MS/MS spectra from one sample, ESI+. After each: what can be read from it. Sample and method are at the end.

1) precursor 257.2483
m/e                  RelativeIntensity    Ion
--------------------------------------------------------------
85.1013              13                   C6H13+
86.1059              9
89.0600              49
95.0861              13                   C7H11+
103.0749             31                   C5H11O2+
107.0867             16                   C8H11+
113.0954             9                    C7H13O+
117.0859             13
146.1291             9
165.0697             13
167.0346             9
167.0855             18
167.1409             8
257.2484             100                  C16H33O2+ precursor
Call: The ion is C16H33O2+. Possibly formed in the source. Estimated probability 0.99. tR 391 s.

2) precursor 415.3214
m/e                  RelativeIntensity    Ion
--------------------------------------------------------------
121.1012             7                    C9H13+
125.0960             4
133.1007             8                    C10H13+
137.0600             6
145.1011             9                    C11H13+
147.1187             9
157.1028             17
159.1182             9                    C12H15+
175.1126             6                    C12H15O+
253.1957             36                   C19H25+
254.1962             6
271.2061             100                  C19H27O+
272.2090             15
415.3197             45                   C27H43O3+ precursor
Call: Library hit: diosgenin; C27H42O3; [M+H]+; CC1CCC2(OC1)OC1CC3C4CC=C5CC(O)CCC5(C)C4CCC3(C)C1C2C. tR 392 s.

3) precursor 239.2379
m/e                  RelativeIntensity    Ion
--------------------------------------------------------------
75.9596              4
77.0270              11
79.0529              9
81.0692              64                   C6H9+
83.0858              26                   C6H11+
85.1016              88                   C6H13+
89.0615              13
95.0859              100                  C7H11+
97.1021              15                   C7H13+
109.1065             26
110.1063             13
123.1172             17                   C9H15+
155.1813             11
165.1600             10
Call: The ion is C16H31O+. Possibly formed in the source. Estimated probability 1.00. tR 393 s.

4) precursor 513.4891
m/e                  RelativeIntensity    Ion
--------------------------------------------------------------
81.0689              17                   C6H9+
83.0860              23                   C6H11+
85.1016              32                   C6H13+
89.0597              7
95.0853              21                   C7H11+
97.1016              13                   C7H13+
109.1018             12                   C8H13+
123.1173             12                   C9H15+
221.2261             8                    C16H29+
239.2387             70                   C16H31O+
240.2442             16
257.2482             100                  C16H33O2+
258.2507             9
275.2570             32                   C16H35O3+
Call: The ion is C32H65O4+. Class: Fatty Acyls. Estimated probability 1.00. tR 393 s.

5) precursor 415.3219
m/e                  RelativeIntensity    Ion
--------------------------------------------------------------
97.0651              5
121.1018             6                    C9H13+
131.0858             5                    C10H11+
133.1029             8
147.1181             9                    C11H15+
157.1009             16                   C12H13+
159.1194             10
175.1130             5                    C12H15O+
197.1350             5
253.1969             37                   C19H25+
254.2009             7
271.2064             100                  C19H27O+
272.2100             11
415.3215             42                   C27H43O3+ precursor
Call: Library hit: diosgenin; C27H42O3; [M+H]+; OC1CCC2(C)C(=CCC3C2CCC2(C)C3CC3OC4(CCC(C)CO4)C(C)C32)C1. Stereochemistry is not determined. tR 394 s.

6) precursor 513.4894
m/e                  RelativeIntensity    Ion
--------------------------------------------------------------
81.0689              12                   C6H9+
83.0853              14                   C6H11+
85.1005              19                   C6H13+
95.0867              21                   C7H11+
97.1012              10                   C7H13+
109.1019             17                   C8H13+
111.1183             8
151.1504             6
239.2378             72                   C16H31O+
240.2412             9
257.2491             100                  C16H33O2+
258.2521             8
275.2593             33                   C16H35O3+
298.2744             7
Call: The ion is C32H65O4+. Estimated probability 1.00. tR 394 s.

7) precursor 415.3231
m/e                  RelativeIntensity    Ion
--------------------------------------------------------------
97.0655              4
109.1011             4                    C8H13+
115.0760             4
121.1021             6                    C9H13+
133.1010             6                    C10H13+
147.1171             4                    C11H15+
157.1014             9                    C12H13+
159.1184             6
253.1964             25                   C19H25+
254.1976             4
271.2075             100                  C19H27O+
272.2105             16
283.2426             5                    C21H31+
415.3216             52                   C27H43O3+ precursor
Call: C27H42O3, seen as [M+H]+. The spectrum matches diosgenin, CC1CCC2(OC1)OC1CC3C4CC=C5CC(O)CCC5(C)C4CCC3(C)C1C2C (MSI level 2). tR 394 s.

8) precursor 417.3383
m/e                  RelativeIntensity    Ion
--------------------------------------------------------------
119.0856             11
121.1027             10
147.1181             32                   C11H15+
151.0757             30
159.1190             16
161.1324             38                   C12H17+
173.1350             16
255.2110             57                   C19H27+
256.2128             10
271.2078             22
273.2215             100                  C19H29O+
274.2212             15
415.3257             15
417.3367             77                   C27H45O3+ precursor
Call: Formula C27H44O3, ion [M+H]+. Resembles Tigogenin (CC1CCC2(OC1)OC1CC3C4CCC5CC(O)CCC5(C)C4CCC3(C)C1C2C) but not peak for peak; possibly an isomer. tR 398 s.

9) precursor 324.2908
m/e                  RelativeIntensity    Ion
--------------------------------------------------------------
81.0698              29                   C6H9+
85.1009              31                   C6H13+
97.1014              23                   C7H13+
111.1149             38
125.0954             29                   C8H13O+
135.1133             40
139.1122             23                   C9H15O+
149.1302             63
177.1612             47
181.1572             28
209.1916             39                   C14H25O+
247.2411             75                   C18H31+ (C2H7NO2 lost)
265.2529             100                  C18H33O+ (C2H5NO lost)
284.2946             94
Call: The ion is C20H38NO2+. Estimated probability 0.96. tR 398 s.

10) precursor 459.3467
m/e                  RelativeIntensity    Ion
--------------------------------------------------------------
81.0695              8                    C6H9+
137.0966             6                    C9H13O+
149.0963             10                   C10H13O+
164.0830             6
165.0912             100                  C10H13O2+
166.0939             9
191.1066             6                    C12H15O2+
203.1085             9                    C13H15O2+
205.1220             21                   C13H17O2+
231.1387             8                    C15H19O2+
413.3417             50                   C28H45O2+ (CH2O2 lost)
414.3454             12
441.3354             18                   C29H45O3+ (H2O lost)
459.3512             10                   C29H47O4+ precursor
Call: The ion is C29H47O4+. Estimated probability 1.00. tR 401 s.

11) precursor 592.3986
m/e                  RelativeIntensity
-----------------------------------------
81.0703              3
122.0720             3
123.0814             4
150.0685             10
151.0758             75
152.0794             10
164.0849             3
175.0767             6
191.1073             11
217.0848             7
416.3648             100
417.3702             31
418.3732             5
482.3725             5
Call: No confident match or formula. tR 407 s.

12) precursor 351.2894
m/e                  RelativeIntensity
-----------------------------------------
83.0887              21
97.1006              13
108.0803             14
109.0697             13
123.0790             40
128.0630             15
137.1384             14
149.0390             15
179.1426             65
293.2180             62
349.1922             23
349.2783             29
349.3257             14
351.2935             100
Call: Unknown. tR 409 s.

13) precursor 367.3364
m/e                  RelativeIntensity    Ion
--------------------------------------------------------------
81.0697              22                   C6H9+
95.0878              14
97.1009              15                   C7H13+
105.0691             11                   C8H9+
131.0830             11
133.0999             21
145.1019             44                   C11H13+
147.1165             15                   C11H15+
159.1169             28                   C12H15+
173.1313             17                   C13H17+
247.2437             11                   C18H31+
259.2427             12                   C19H31+
365.2910             30
367.3356             100                  C27H43+ precursor
Call: The ion is C27H43+. Estimated probability 0.99. tR 410 s.

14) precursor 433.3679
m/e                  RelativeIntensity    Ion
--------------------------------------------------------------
83.0850              3
95.0850              5                    C7H11+
98.9840              5
150.0678             4
151.0758             100                  C9H11O2+
152.0814             5
177.0937             3
191.1078             10                   C12H15O2+
192.1131             3
203.1124             3
205.1240             4
414.3489             9
415.3530             4
433.3654             16                   C28H49O3+ precursor
Call: Likely formula C28H48O3 ([M+H]+, ion C28H49O3+). Class: Prenol lipids. Estimated probability 0.92. tR 410 s.
Structure candidates for C28H48O3 [M+H]+, most likely first: 13'-Hydroxy-gamma-tocopherol, Cc1c(O)cc2c(c1C)OC(C)(CCCC(C)CCCC(C)CCCC(C)CO)CC2, p=0.30; Cc1cc(O)c(C)c2c1OC(C)(CCCC(C)CCCC(C)CCCC(C)CO)CC2 (in silico), p=0.04; other, p=0.66

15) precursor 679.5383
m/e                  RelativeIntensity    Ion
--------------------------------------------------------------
81.0702              6                    C6H9+
95.0858              5                    C7H11+
252.2728             9
264.2675             3
270.2814             4
294.2774             6                    C19H36NO+
312.2894             16                   C19H38NO2+
313.2980             3
520.5148             7
521.5058             3
538.5193             100                  C34H68NO3+
539.5244             25
540.5208             6
677.4189             3
Call: Likely formula C36H75N2O7P ([M+H]+, ion C36H76N2O7P+). Estimated probability 0.93. tR 411 s.

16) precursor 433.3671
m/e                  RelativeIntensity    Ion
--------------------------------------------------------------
98.9827              5
123.0800             10                   C8H11O+
138.0698             2
150.0682             8
151.0757             100                  C9H11O2+
152.0560             2
152.0804             15
177.0887             2
179.1039             2
191.1076             12                   C12H15O2+
205.1252             3
257.9343             3
414.3537             4
433.3618             8
Call: Likely formula C28H48O3 ([M+H]+, ion C28H49O3+). Estimated probability 0.93. tR 411 s.
Structure candidates for C28H48O3 [M+H]+, most likely first: 13'-Hydroxy-gamma-tocopherol, Cc1c(O)cc2c(c1C)OC(C)(CCCC(C)CCCC(C)CCCC(C)CO)CC2, p=0.30; Cc1cc(O)c(C)c2c1OC(C)(CCCC(C)CCCC(C)CCCC(C)CO)CC2 (in silico), p=0.04; other, p=0.66

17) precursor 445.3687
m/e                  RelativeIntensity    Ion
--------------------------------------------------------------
95.0838              6
121.0653             8                    C8H9O+
137.0967             8                    C9H13O+
149.0956             6                    C10H13O+
164.0851             9
165.0916             100                  C10H13O2+
166.0943             10
177.0918             6                    C11H13O2+
191.1103             5
205.1240             14                   C13H17O2+
231.1402             7
427.3593             41                   C29H47O2+ (H2O lost)
428.3640             55
429.3671             15
Call: The ion is C29H49O3+. Estimated probability 1.00. tR 419 s.

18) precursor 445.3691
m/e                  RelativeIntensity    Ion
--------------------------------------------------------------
83.0854              7                    C6H11+
97.1012              6                    C7H13+
121.0996             5
137.0937             6
149.0956             6                    C10H13O+
164.0827             8
165.0914             100                  C10H13O2+
166.0956             7
203.1078             8                    C13H15O2+
205.1251             12
231.1374             10                   C15H19O2+
427.3572             42                   C29H47O2+ (H2O lost)
428.3664             79
429.3736             17
Call: The ion is C29H49O3+. Estimated probability 1.00. tR 420 s.

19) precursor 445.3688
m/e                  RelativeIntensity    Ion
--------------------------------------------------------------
81.0701              15                   C6H9+
111.1165             7                    C8H15+
149.0989             6
164.0842             15
165.0919             100                  C10H13O2+
166.0941             8
203.1080             6                    C13H15O2+
205.1206             12
219.1388             8                    C14H19O2+
345.2872             6
409.3507             6
427.3572             47                   C29H47O2+ (H2O lost)
428.3624             79
429.3669             28
Call: The ion is C29H49O3+. Estimated probability 1.00. tR 421 s.

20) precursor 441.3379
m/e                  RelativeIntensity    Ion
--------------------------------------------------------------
81.0695              48                   C6H9+
95.0852              25                   C7H11+
107.0897             12
109.1022             19                   C8H13+
121.0997             17
123.1180             14                   C9H15+
137.1323             13                   C10H17+
149.0971             12                   C10H13O+
149.1319             28                   C11H17+
165.0917             100                  C10H13O2+
203.1054             13                   C13H15O2+
205.1231             18                   C13H17O2+
231.1369             25                   C15H19O2+
423.3249             22                   C29H43O2+ (H2O lost)
Call: Likely formula C29H44O3 ([M+H]+, ion C29H45O3+). Estimated probability 0.78. tR 427 s.
Structure candidates for C29H44O3 [M+H]+, most likely first: Vatiquinone, CC(C)=CCCC(C)=CCCC(C)=CCCC(C)(O)CCC1=C(C)C(=O)C(C)=C(C)C1=O, p=0.41; 13'-hydroxy-alpha-tocotrienol, CC(=CCCC(C)=CCCC(C)=CCCC1(C)CCc2c(C)c(O)c(C)c(C)c2O1)CO, p=0.13; CC(C)=CCCC(C)=CCCC(C)=CCCC1(C)CCc2c(CO)c(O)c(C)c(C)c2O1, p=0.06; other, p=0.40

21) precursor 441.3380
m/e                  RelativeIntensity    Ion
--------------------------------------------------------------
81.0689              50                   C6H9+
93.0694              18                   C7H9+
95.0862              24                   C7H11+
109.1020             30                   C8H13+
121.1008             22                   C9H13+
123.1174             22                   C9H15+
135.1182             14                   C10H15+
137.1330             22                   C10H17+
149.1329             24                   C11H17+
165.0914             100                  C10H13O2+
177.0957             15
191.1068             16                   C12H15O2+
205.1246             25
423.3204             22
Call: The ion is C29H45O3+. Estimated probability 1.00. tR 428 s.
Structure candidates for C29H44O3 [M+H]+, most likely first: Vatiquinone, CC(C)=CCCC(C)=CCCC(C)=CCCC(C)(O)CCC1=C(C)C(=O)C(C)=C(C)C1=O, p=0.47; 13'-hydroxy-alpha-tocotrienol, CC(=CCCC(C)=CCCC(C)=CCCC1(C)CCc2c(C)c(O)c(C)c(C)c2O1)CO, p=0.08; CC(C)=CCCC(C)=CCCC(C)=CCCC1(C)CCc2c(CO)c(O)c(C)c(C)c2O1, p=0.05; other, p=0.40

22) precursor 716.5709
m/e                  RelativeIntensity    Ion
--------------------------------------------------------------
252.2704             19                   C17H34N+
264.2704             100                  C18H34N+
265.2738             15
282.2812             8                    C18H36NO+
306.2803             5                    C20H36NO+
506.4937             9                    C33H64NO2+
518.4953             47                   C34H64NO2+
519.5046             15
520.5106             9                    C34H66NO2+
536.5057             78                   C34H66NO3+
537.5088             25
698.5573             59                   C40H76NO8+ (H2O lost)
699.5613             26
700.5636             7
Call: Likely formula C40H77NO9 ([M+H]+, ion C40H78NO9+). Estimated probability 0.98. tR 434 s.

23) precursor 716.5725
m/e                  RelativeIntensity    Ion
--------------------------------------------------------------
252.2712             21
253.2752             6
264.2709             100                  C18H34N+
265.2739             22
282.2806             13                   C18H36NO+
306.2823             5
506.4945             4
518.4966             25                   C34H64NO2+
519.5008             9
520.5115             4                    C34H66NO2+
536.5067             34                   C34H66NO3+
537.5103             13
698.5624             26                   C40H76NO8+ (H2O lost)
699.5637             10
Call: Likely formula C40H77NO9 ([M+H]+, ion C40H78NO9+). Estimated probability 1.00. tR 435 s.

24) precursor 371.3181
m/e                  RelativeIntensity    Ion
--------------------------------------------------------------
83.0492              2
101.0599             26                   C5H9O2+
111.0445             19                   C6H7O2+
113.1328             5
129.0554             100                  C6H9O3+
130.0578             4
147.0662             58                   C6H11O4+
148.0697             4
241.1815             3                    C14H25O3+ (*C(=O)CCCCC(=O)OCC(CC)CCCC)
259.1928             1
369.3211             2
Call: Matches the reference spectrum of Di(2-ethylhexyl) adipate. Formula C22H42O4, ion [M+H]+, structure CCCCC(CC)COC(=O)CCCCC(=O)OCC(CC)CCCC. tR 436 s.

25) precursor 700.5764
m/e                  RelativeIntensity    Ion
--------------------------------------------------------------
95.0849              3
252.2701             11                   C17H34N+
264.2709             100                  C18H34N+
265.2736             15
282.2817             12
283.2839             4
502.4997             9                    C34H64NO+
503.5079             6
504.5171             3
520.5122             39                   C34H66NO2+
521.5161             10
682.5623             29                   C40H76NO7+ (H2O lost)
683.5653             15
684.5656             3
Call: HexCer 18:1;O2/16:0, C40H77NO8, [M+H]+; hexosylceramide by its class-specific fragments. Double-bond positions are not determined. tR 447 s.

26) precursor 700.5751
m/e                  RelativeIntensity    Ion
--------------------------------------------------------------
82.0650              3
252.2705             10                   C17H34N+
264.2705             100                  C18H34N+
265.2733             11
282.2807             11                   C18H36NO+
283.2846             3
502.5017             11                   C34H64NO+
503.5086             4
520.5105             34                   C34H66NO2+
521.5150             10
522.5201             2
682.5634             29                   C40H76NO7+ (H2O lost)
683.5669             12
684.5729             2
Call: Lipid: HexCer 18:1;O2/16:0 (C40H77NO8, [M+H]+). tR 448 s.

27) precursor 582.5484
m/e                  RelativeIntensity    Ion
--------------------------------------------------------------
82.0650              4                    C5H8N+
109.1010             5                    C8H13+
252.2713             11
264.1292             4
264.2709             100                  C18H34N+
265.2731             26
282.2791             14                   C18H36NO+
283.2803             4
516.5176             5                    C35H66NO+ (CH6O3 lost)
528.5151             11                   C36H66NO+ (3 H2O lost)
546.5248             14                   C36H68NO2+ (2 H2O lost)
547.5295             4
564.5369             46                   C36H70NO3+ (H2O lost)
565.5405             12
Call: Likely formula C36H71NO4 ([M+H]+, ion C36H72NO4+). Estimated probability 0.98. tR 452 s.

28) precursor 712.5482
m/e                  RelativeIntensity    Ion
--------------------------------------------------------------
121.1002             5                    C9H13+
133.1019             3
135.1169             4
149.1318             5                    C11H17+
159.1175             5                    C12H15+
161.1333             4
175.1475             4
201.1654             12                   C15H21+
215.1818             8
321.2604             9                    C24H33+
339.2675             10                   C24H35O+
414.2988             100                  C26H40NO3+
415.3028             21
416.3086             3
Call: Likely formula C44H73NO6 ([M+H]+, ion C44H74NO6+). Estimated probability 0.93. tR 462 s.
Structure candidates for C44H73NO6 [M+H]+, most likely first: CCCCCC=CCC=CCCCCCCCC(=O)OC1CCC2(C)C(CCC3C2CC(O)C2(C)C(C(C)CCC(=O)NCC(=O)O)CCC32)C1, p=0.48; other, p=0.52

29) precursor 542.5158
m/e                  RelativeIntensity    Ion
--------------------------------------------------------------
95.0851              14                   C7H11+
170.1552             12                   C10H20NO+
238.2533             5                    C16H32N+
240.2707             15                   C16H34N+
252.2720             19
254.2493             5                    C16H32NO+
256.2653             13                   C16H34NO+
270.2780             32                   C17H36NO+
288.2927             9
506.4934             20                   C33H64NO2+ (2 H2O lost)
524.5037             100                  C33H66NO3+ (H2O lost)
525.5045             30
540.5129             26
542.5171             63
Call: Likely formula C33H67NO4 ([M+H]+, ion C33H68NO4+). Estimated probability 0.94. tR 472 s.

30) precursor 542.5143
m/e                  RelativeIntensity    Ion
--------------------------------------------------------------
95.0853              8                    C7H11+
238.2553             5
252.2707             8                    C17H34N+
262.2558             5
270.2808             21                   C17H36NO+
272.2579             5                    C16H34NO2+
288.2924             6
506.4958             17                   C33H64NO2+ (2 H2O lost)
507.4982             6
524.5025             100                  C33H66NO3+ (H2O lost)
525.5068             28
526.5081             5
540.5097             13
542.5151             43
Call: Likely formula C33H67NO4 ([M+H]+, ion C33H68NO4+). Class: Sphingolipids. Estimated probability 0.96. tR 473 s.

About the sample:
Species: Homo sapiens
Instrument: maXis
Sample: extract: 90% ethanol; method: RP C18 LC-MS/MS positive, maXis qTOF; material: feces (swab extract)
Project: AMG 500 antibiotics 09222016
Keywords: Fecal, American Gut, antibiotic
Accession: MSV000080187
